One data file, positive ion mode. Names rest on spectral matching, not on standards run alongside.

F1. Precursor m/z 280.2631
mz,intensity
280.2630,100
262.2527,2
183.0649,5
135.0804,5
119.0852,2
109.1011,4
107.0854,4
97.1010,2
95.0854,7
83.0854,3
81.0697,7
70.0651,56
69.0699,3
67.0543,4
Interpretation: Composition C18H34NO+; not identified further. It comes off at 5.7 min.

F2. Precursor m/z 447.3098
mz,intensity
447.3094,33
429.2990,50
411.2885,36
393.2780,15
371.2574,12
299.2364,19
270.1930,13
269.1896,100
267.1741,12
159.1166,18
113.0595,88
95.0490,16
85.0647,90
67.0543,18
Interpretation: Fragments: 269.1896 C19H25O+, 85.0647 C5H9O+. Composition C27H43O5+; not identified further. Likely class: Steroids and steroid derivatives. It comes off at 5.9 min.

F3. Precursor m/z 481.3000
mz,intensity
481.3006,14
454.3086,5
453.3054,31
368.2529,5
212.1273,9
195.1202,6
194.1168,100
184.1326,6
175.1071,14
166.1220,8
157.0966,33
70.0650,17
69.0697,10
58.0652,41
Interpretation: C24H41N4O6+; most likely C24H40N4O6 as [M+H]+. No structure assigned. It comes off at 5.8 min.

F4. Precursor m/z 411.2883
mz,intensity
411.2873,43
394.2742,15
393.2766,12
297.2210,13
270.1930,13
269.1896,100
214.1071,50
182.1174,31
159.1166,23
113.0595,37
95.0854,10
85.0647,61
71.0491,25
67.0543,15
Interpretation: Peaks explained: 269.1896 C19H25O+, 113.0595 C6H9O2+, 85.0647 C5H9O+, 71.0491 C4H7O+. Composition C27H39O3+; not identified further. It comes off at 5.9 min.

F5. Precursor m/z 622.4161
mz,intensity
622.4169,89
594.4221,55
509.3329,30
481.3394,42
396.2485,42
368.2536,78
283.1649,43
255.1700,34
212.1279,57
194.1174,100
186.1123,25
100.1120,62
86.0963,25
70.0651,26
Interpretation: C32H56N5O7+; most likely C32H55N5O7 as [M+H]+. No structure assigned. It comes off at 5.9 min.

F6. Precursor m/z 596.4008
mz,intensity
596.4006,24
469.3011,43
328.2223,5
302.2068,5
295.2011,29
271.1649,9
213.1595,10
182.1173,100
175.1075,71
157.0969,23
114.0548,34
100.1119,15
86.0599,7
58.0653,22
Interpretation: Peaks explained: 469.3011 C23H41N4O6+, 182.1173 C10H16NO2+, 175.1075 C7H15N2O3+, 114.0548 C5H8NO2+. Composition C30H54N5O7+; not identified further. Likely class: Peptidomimetics. It comes off at 5.9 min.

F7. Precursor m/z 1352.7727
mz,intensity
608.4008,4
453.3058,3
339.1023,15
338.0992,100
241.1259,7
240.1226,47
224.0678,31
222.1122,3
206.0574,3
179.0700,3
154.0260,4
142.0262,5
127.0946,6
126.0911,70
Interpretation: Unassigned. It comes off at 5.9 min.

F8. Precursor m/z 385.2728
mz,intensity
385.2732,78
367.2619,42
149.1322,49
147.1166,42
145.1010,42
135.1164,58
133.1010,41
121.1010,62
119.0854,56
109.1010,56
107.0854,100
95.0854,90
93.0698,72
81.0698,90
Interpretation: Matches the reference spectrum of terpestacin. Formula C25H38O4, ion [M+H-H2O]+, structure CC1=CCC2(C)C(=O)C(O)=C(C(C)CO)C2CC=C(C)C(O)CCC(C)=CCC1. Compound class: Organooxygen compounds. It comes off at 5.7 min.

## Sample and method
Organism: Alternaria
Acquired on: Q Exactive
Time: 3 weeks
Method: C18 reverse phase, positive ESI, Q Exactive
Extract: ethyl acetate
Material: fungal culture extract
Title: Chemical and Genetic Fungal Diversity
